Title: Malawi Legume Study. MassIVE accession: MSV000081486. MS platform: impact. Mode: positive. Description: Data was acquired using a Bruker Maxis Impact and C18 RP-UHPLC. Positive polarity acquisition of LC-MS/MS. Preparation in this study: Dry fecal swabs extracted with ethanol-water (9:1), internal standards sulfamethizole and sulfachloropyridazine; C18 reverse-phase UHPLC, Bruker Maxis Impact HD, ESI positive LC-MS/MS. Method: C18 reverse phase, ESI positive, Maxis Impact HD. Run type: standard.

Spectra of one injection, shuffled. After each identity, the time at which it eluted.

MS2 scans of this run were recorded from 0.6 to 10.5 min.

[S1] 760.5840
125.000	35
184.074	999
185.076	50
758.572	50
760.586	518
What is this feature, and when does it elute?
Level 3: PC 34:1 | C42H82NO8P | [M+H]+. Observed at 412 s.
Fragment ions: 760.586 C42H83NO8P+ precursor | 184.074 C5H15NO4P+

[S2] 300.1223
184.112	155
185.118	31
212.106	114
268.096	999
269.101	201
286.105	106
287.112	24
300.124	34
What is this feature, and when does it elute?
Ion C17H18NO4+, likely [M+H]+ of C17H17NO4; structure open. Likely class: Coumarins and derivatives. Observed at 269 s.
Ranked candidates for C17H17NO4 [M+H]+: COC(=O)c1cc2cc3c4c(c2oc1=O)CCCN4CCC3 (in silico): 0.20 | none of these: 0.80
Fragment ions: 300.124 C17H18NO4+ precursor | 268.096 C16H14NO3+ (loss of CH4O) | 212.106 C14H14NO+ (loss of C3H4O3) | 184.112 C13H14N+

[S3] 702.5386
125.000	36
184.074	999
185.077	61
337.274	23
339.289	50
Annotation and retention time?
Ion formula probably C39H77NO7P+. Observed at 417 s.
Fragment ions: 339.289 C21H39O3+ | 184.074 C5H15NO4P+

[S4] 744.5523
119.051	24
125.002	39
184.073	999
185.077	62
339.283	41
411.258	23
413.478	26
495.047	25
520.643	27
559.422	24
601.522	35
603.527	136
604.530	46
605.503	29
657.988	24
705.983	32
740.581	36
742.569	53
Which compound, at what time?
The ion is C41H79NO8P+. Likely class: Glycerophospholipids. Observed at 368 s.
Fragment ions: 184.073 C5H15NO4P+

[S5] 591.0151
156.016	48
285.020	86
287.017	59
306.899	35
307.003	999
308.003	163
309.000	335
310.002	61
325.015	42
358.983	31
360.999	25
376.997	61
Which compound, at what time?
The ion is C20H18Cl2N8NaO4S2+. Likely class: Benzene and substituted derivatives. Observed at 152 s.

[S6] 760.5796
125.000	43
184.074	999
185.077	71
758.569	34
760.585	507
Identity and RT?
Ion C42H83NO8P+, likely [M+H]+ of C42H82NO8P; structure open. Likely class: Glycerophospholipids. Observed at 375 s.
Fragment ions: 760.585 C42H83NO8P+ precursor | 184.074 C5H15NO4P+ | 125.000 C2H6O4P+

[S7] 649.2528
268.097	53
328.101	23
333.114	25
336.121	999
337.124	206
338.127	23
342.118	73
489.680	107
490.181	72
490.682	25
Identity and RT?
The ion is C36H38N2NaO8+. Observed at 291 s.
Fragment ions: 268.097 C16H14NO3+

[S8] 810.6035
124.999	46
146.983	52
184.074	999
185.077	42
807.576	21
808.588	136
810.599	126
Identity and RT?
Ion C46H85NO8P+, likely [M+H]+ of C46H84NO8P; structure open. Likely class: Glycerophospholipids. Observed at 415 s.
Fragment ions: 810.599 C46H85NO8P+ precursor | 184.074 C5H15NO4P+ | 124.999 C2H6O4P+

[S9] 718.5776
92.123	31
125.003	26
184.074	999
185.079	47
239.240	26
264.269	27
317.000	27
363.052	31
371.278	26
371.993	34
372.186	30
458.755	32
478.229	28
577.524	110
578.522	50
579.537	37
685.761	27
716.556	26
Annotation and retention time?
ether phosphatidylcholine; PC O-32:1; C40H80NO7P; [M+H]+. Sum composition; the individual chains are not resolved. Observed at 367 s.
Fragment ions: 577.524 C37H69O4+ | 184.074 C5H15NO4P+

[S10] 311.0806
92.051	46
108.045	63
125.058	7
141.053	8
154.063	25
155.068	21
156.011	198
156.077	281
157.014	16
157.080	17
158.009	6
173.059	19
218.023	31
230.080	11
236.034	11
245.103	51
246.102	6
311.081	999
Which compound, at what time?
[M+H]+, C12H14N4O4S, COc1cc(NS(=O)(=O)c2ccc(N)cc2)nc(OC)n1, Sulfadimethoxine [level 2] Could also be Sulfadoxine (COc1ncnc(NS(=O)(=O)c2ccc(N)cc2)c1OC). Compound class: Benzenoids / Benzene and substituted derivatives. Observed at 197 s.
Fragment ions: 311.081 C12H15N4O4S+ precursor | 245.103 C12H13N4O2+ (loss of H2O2S) | 218.023 C6H8N3O4S+ (loss of C6H7N) | 156.077 C6H10N3O2+ | 156.011 C6H6NO2S+ | 108.045 C6H6NO+ | 92.051 C6H6N+
